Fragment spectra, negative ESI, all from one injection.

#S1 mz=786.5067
BIG PEAKS (above 40% of base peak): 301.217 [C20H29O2-]	305.249 [C20H33O2-] | MID-SIZE PEAKS (10-40%): 140.012 [C2H7NO4P-]	257.228 [C19H29-]	303.232 [C20H31O2-]	502.295 [C25H45NO7P-] | SMALL PEAKS (below 10%): 196.039 [C5H11NO5P-]	302.221	306.253	786.514 [precursor]
Call: PE 20:3_20:5, C45H74NO8P, [M-H]-; phosphatidylethanolamine by its class-specific fragments. Observed at 9.0 min. Collision energy 30.

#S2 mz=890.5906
BIG PEAKS (above 40% of base peak): 303.233 [C20H31O2-]	305.249 [C20H33O2-] | MID-SIZE PEAKS (10-40%): 816.554 [C47H79NO8P- loss of C3H6O2] | SMALL PEAKS (below 10%): 168.043 [C4H11NO4P-]	304.236	306.252	528.310 [C27H47NO7P-]	817.558
Call: phosphatidylcholine; PC 20:3_20:4; C48H82NO8P; [M+CH3COO]-. Observed at 9.4 min. Collision energy 30.

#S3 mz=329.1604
BIG PEAKS (above 40% of base peak): 59.014 [C2H3O2-]	329.160 [precursor] | MID-SIZE PEAKS (10-40%): 57.035 [C3H5O-]	65.910	73.030 [C3H5O2-]	87.009 [C3H3O3-]	143.071 [C7H11O3- loss of C9H14O4]	226.159	265.747	311.223
Call: Ion formula C16H25O7-; adduct and structure open. Confidence 0.93. Observed at 9.1 min. Collision energy 30.

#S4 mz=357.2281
BIG PEAKS (above 40% of base peak): 59.014 [C2H3O2-] | MID-SIZE PEAKS (10-40%): 87.009 [C3H3O3-]	87.045 [C4H7O2-]	332.189
Call: Ion formula C19H33O6-; adduct and structure open. Confidence 0.93. Observed at 9.4 min. Collision energy 30.

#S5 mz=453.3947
BIG PEAKS (above 40% of base peak): 59.014 [C2H3O2-]	411.385 [C26H51O3- loss of C2H2O]	453.398 [precursor] | MID-SIZE PEAKS (10-40%): 393.374 [C26H49O2- loss of C2H4O2] | SMALL PEAKS (below 10%): 57.035 [C3H5O-]	61.988	191.996	320.874	325.261	410.021
Call: Ion formula C28H53O4-; adduct and structure open. Likely class: Fatty Acyls. Confidence 1.00. Observed at 9.2 min. Collision energy 30.

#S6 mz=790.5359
BIG PEAKS (above 40% of base peak): 281.249 [C18H33O2-]	301.217 [C20H29O2-] | MID-SIZE PEAKS (10-40%): 257.227 [C19H29-] | SMALL PEAKS (below 10%): 168.043 [C4H11NO4P-]	203.181 [C15H23-]	224.069 [C7H15NO5P-]	282.252	302.221	506.326 [C25H49NO7P-]	790.538 [precursor]
Call: Ion formula C45H77NO8P-; adduct and structure open. Likely class: Glycerophospholipids. Confidence 1.00. Observed at 9.5 min. Collision energy 30.

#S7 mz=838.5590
BIG PEAKS (above 40% of base peak): 255.233 [C16H31O2-]	301.217 [C20H29O2-] | MID-SIZE PEAKS (10-40%): 257.227 [C19H29-]	480.310 [C23H47NO7P-]	764.524 [C43H75NO8P- loss of C3H6O2] | SMALL PEAKS (below 10%): 168.043 [C4H11NO4P-]	224.069 [C7H15NO5P-]	302.221
Call: Lipid: PC 16:0_20:5 (C44H78NO8P, [M+CH3COO]-). Observed at 9.4 min. Collision energy 30.

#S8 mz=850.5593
BIG PEAKS (above 40% of base peak): 267.233 [C17H31O2-]	301.217 [C20H29O2-] | MID-SIZE PEAKS (10-40%): 257.227 [C19H29-]	492.310 [C24H47NO7P-]	776.524 [C44H75NO8P- loss of C3H6O2] | SMALL PEAKS (below 10%): 168.043 [C4H11NO4P-]	224.069 [C7H15NO5P-]	302.221	777.528
Call: Lipid: PC 17:1_20:5 (C45H78NO8P, [M+CH3COO]-). Chain lengths come from the fragments; sn-positions and double-bond positions are open. Observed at 8.9 min. Collision energy 30.

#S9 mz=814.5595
BIG PEAKS (above 40% of base peak): 253.217 [C16H29O2-]	279.233 [C18H31O2-] | MID-SIZE PEAKS (10-40%): 251.202 [C16H27O2-]	281.249 [C18H33O2-]	740.524 [C41H75NO8P- loss of C3H6O2] | SMALL PEAKS (below 10%): 168.043 [C4H11NO4P-]	280.236	478.294 [C23H45NO7P-]	741.528
Call: PC 16:1_18:2, C42H78NO8P, [M+CH3COO]-; phosphatidylcholine by its class-specific fragments. Observed at 9.2 min. Collision energy 30.

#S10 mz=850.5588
BIG PEAKS (above 40% of base peak): 281.249 [C18H33O2-]	301.217 [C20H29O2-] | MID-SIZE PEAKS (10-40%): 257.228 [C19H29-]	790.542 [C45H77NO8P- loss of C2H4O2] | SMALL PEAKS (below 10%): 168.043 [C4H11NO4P-]	224.070 [C7H15NO5P-]	302.221	394.310 [C20H45NO4P-]	506.321	582.734
Call: Level 3: PC 18:1_20:5 | C46H80NO8P | [M+HCOO]-. Observed at 9.5 min. Collision energy 30.

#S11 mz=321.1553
BIG PEAKS (above 40% of base peak): 59.014 [C2H3O2-]	113.061 [C6H9O2-] | MID-SIZE PEAKS (10-40%): 73.029 [C3H5O2-]	95.961	97.066 [C6H9O-]
Call: Ion formula C14H25O8-; adduct and structure open. Confidence 0.98. Observed at 8.7 min. Collision energy 30.

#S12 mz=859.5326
BIG PEAKS (above 40% of base peak): 279.233 [C18H31O2-]	859.531 [precursor] | MID-SIZE PEAKS (10-40%): 146.845	152.995 [C3H6O5P-]	176.187	241.012 [C6H10O8P-]	264.152 [C19H20O-•]	281.249 [C18H33O2-]	384.968	579.280
Call: phosphatidylinositol; PI 18:1_18:2; C45H81O13P; [M-H]-. Observed at 8.8 min. Collision energy 30.

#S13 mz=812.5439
BIG PEAKS (above 40% of base peak): 255.233 [C16H31O2-]	275.202 [C18H27O2-]	303.233 [C20H31O2-] | MID-SIZE PEAKS (10-40%): 227.202 [C14H27O2-]	738.510 | SMALL PEAKS (below 10%): 168.044 [C4H11NO4P-]	224.070 [C7H15NO5P-]	259.243 [C19H31-]	452.282	480.314
Call: Lipid: PC 34:4 (C42H76NO8P, [M+CH3COO]-). Observed at 8.7 min. Collision energy 30.

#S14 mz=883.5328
BIG PEAKS (above 40% of base peak): 883.534 [precursor] | MID-SIZE PEAKS (10-40%): 152.996 [C3H6O5P-]	241.012 [C6H10O8P-]	283.264 [C18H35O2-]	301.217 [C20H29O2-]	419.257 [C21H40O6P-]	581.310 [C27H50O11P-] | SMALL PEAKS (below 10%): 223.001 [C6H8O7P-]	257.227 [C19H29-]	297.038 [C9H14O9P-]
Call: Fragments are those of a phosphatidylinositol. Mass fits PI 18:0_20:5, C47H81O13P, as [M-H]-. Chain lengths come from the fragments; sn-positions and double-bond positions are open. Observed at 9.2 min. Collision energy 30.

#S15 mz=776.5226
BIG PEAKS (above 40% of base peak): 253.217 [C16H29O2-]	267.233 [C17H31O2-]	301.217 [C20H29O2-] | MID-SIZE PEAKS (10-40%): 168.042 [C4H11NO4P-]	241.217 [C15H29O2-]	257.227 [C19H29-]	702.509 | SMALL PEAKS (below 10%): 302.221	492.310 [C24H47NO7P-]	776.521 [precursor]
Call: Ion C44H75NO8P-, likely [M-H]- of C44H76NO8P; structure open. Confidence 0.95. Observed at 9.3 min. Collision energy 30.

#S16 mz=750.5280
BIG PEAKS (above 40% of base peak): 227.202 [C14H27O2-]	241.217 [C15H29O2-] | MID-SIZE PEAKS (10-40%): 676.492 [C36H71NO8P- loss of C3H6O2] | SMALL PEAKS (below 10%): 110.932	168.043 [C4H11NO4P-]	241.249	269.248 [C17H33O2-]	452.278 [C21H43NO7P-]	701.195
Call: [M+CH3COO]- of PC 14:0_15:0, C37H74NO8P (rule-based lipid annotation). Observed at 9.0 min. Collision energy 30.

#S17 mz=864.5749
BIG PEAKS (above 40% of base peak): 281.249 [C18H33O2-]	301.217 [C20H29O2-] | MID-SIZE PEAKS (10-40%): 257.228 [C19H29-]	506.325 [C25H49NO7P-]	790.539 [C45H77NO8P- loss of C3H6O2] | SMALL PEAKS (below 10%): 168.043 [C4H11NO4P-]	224.069 [C7H15NO5P-]	302.221
Call: [M+CH3COO]- of PC 18:1_20:5, C46H80NO8P (rule-based lipid annotation). Observed at 9.5 min. Collision energy 30.

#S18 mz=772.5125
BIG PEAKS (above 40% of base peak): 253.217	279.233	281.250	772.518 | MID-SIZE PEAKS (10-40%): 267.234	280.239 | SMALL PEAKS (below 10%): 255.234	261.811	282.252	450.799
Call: Not annotated. Observed at 9.3 min. Collision energy 30.

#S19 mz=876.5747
BIG PEAKS (above 40% of base peak): 293.248 [C19H33O2-]	301.217 [C20H29O2-] | MID-SIZE PEAKS (10-40%): 257.227 [C19H29-]	802.537 | SMALL PEAKS (below 10%): 168.044 [C4H11NO4P-]	224.070 [C7H15NO5P-]	289.218 [C19H29O2-]	291.234	303.234	518.328
Call: Fragments are those of a phosphatidylcholine. Mass fits PC 19:2_20:5, C47H80NO8P, as [M+CH3COO]-. Observed at 9.0 min. Collision energy 30.

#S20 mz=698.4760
BIG PEAKS (above 40% of base peak): 277.217 [C18H29O2-] | MID-SIZE PEAKS (10-40%): 241.217 [C15H29O2-] | SMALL PEAKS (below 10%): 251.201 [C16H27O2-]	278.220	438.262 [C20H41NO7P-]	698.477 [precursor]
Call: Lipid: PE 15:0_18:3 (C38H70NO8P, [M-H]-). Observed at 9.2 min. Collision energy 30.

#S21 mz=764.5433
BIG PEAKS (above 40% of base peak): 241.217 [C15H29O2-] | MID-SIZE PEAKS (10-40%): 690.508 [C37H73NO8P- loss of C3H6O2] | SMALL PEAKS (below 10%): 466.297
Call: [M+CH3COO]- of PC 15:0_15:0, C38H76NO8P (rule-based lipid annotation). Branching and the place of the chain on the backbone are not determined. Observed at 9.7 min. Collision energy 30.

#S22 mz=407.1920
BIG PEAKS (above 40% of base peak): 59.014 [C2H3O2-]	76.988 [CHO4-]	87.009 [C3H3O3-]	201.021	372.877
Call: Ion formula C18H31O10-; adduct and structure open. Confidence 0.90. Observed at 9.0 min. Collision energy 30.

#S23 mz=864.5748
BIG PEAKS (above 40% of base peak): 279.233 [C18H31O2-]	303.233 [C20H31O2-] | MID-SIZE PEAKS (10-40%): 305.249 [C20H33O2-]	790.540 [C45H77NO8P- loss of C3H6O2] | SMALL PEAKS (below 10%): 168.043 [C4H11NO4P-]	277.217 [C18H29O2-]	280.237	304.236	504.310 [C25H47NO7P-]	791.543
Call: [M+CH3COO]- of PC 18:2_20:4, C46H80NO8P (rule-based lipid annotation). Observed at 8.8 min. Collision energy 30.

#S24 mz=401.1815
BIG PEAKS (above 40% of base peak): 59.014 [C2H3O2-] | MID-SIZE PEAKS (10-40%): 57.035 [C3H5O-]	59.017	87.008 [C3H3O3-]	348.816
Call: Ion formula C19H29O9-; adduct and structure open. Confidence 0.92. Observed at 9.3 min. Collision energy 30.

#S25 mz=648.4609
BIG PEAKS (above 40% of base peak): 227.202 [C14H27O2-]	241.217 [C15H29O2-] | SMALL PEAKS (below 10%): 228.206	648.461 [precursor]
Call: phosphatidylethanolamine; PE 14:0_15:0; C34H68NO8P; [M-H]-. Observed at 9.5 min. Collision energy 30.

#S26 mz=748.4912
BIG PEAKS (above 40% of base peak): 267.233 [C17H31O2-]	301.217 [C20H29O2-] | MID-SIZE PEAKS (10-40%): 257.228 [C19H29-]	748.491 [precursor] | SMALL PEAKS (below 10%): 140.012 [C2H7NO4P-]	196.039 [C5H11NO5P-]	203.181 [C15H23-]	268.237	302.220	464.279 [C22H43NO7P-]
Call: Lipid: PE 17:1_20:5 (C42H72NO8P, [M-H]-). Observed at 9.5 min. Collision energy 30.

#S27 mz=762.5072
BIG PEAKS (above 40% of base peak): 279.233 [C18H31O2-]	303.233 [C20H31O2-] | SMALL PEAKS (below 10%): 140.012 [C2H7NO4P-]	277.218	280.237	295.226	301.218 [C20H29O2-]	304.237	305.249 [C20H33O2-]	762.506 [precursor]
Call: Lipid: PE 18:2_20:4 (C43H74NO8P, [M-H]-). Observed at 9.4 min. Collision energy 30.

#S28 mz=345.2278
BIG PEAKS (above 40% of base peak): 59.014 [C2H3O2-] | MID-SIZE PEAKS (10-40%): 87.009 [C3H3O3-]	97.066 [C6H9O-]	113.061 [C6H9O2-]	254.896
Call: Ion formula C18H33O6-; adduct and structure open. Confidence 0.98. Observed at 9.4 min. Collision energy 30.

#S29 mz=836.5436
BIG PEAKS (above 40% of base peak): 267.233 [C17H31O2-]	301.217 [C20H29O2-] | MID-SIZE PEAKS (10-40%): 257.229	492.310 [C24H47NO7P-]	776.522 [C44H75NO8P- loss of C2H4O2] | SMALL PEAKS (below 10%): 278.032
Call: [M+HCOO]- of PC 17:1_20:5, C45H78NO8P (rule-based lipid annotation). Observed at 8.8 min. Collision energy 30.

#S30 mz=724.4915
BIG PEAKS (above 40% of base peak): 303.233 [C20H31O2-] | MID-SIZE PEAKS (10-40%): 241.217 [C15H29O2-] | SMALL PEAKS (below 10%): 140.012 [C2H7NO4P-]	304.238	438.263 [C20H41NO7P-]	724.494 [precursor]
Call: Fragments are those of a phosphatidylethanolamine. Mass fits PE 15:0_20:4, C40H72NO8P, as [M-H]-. Observed at 9.5 min. Collision energy 30.

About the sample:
Organism or sample type: Caenorhabditis elegans
Mass spectrometer: Thermo Orbitrap ID-X Tribrid
Preparation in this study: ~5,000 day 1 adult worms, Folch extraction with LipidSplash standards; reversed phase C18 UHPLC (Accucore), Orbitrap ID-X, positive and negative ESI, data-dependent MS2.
Material: whole worms (day 1 adults)
Time: day 1 adult
Medium: NGM plates with OP50, 51 mM NaCl
Genotype: wild type
Method: negative mode lipidomics, C18
Study: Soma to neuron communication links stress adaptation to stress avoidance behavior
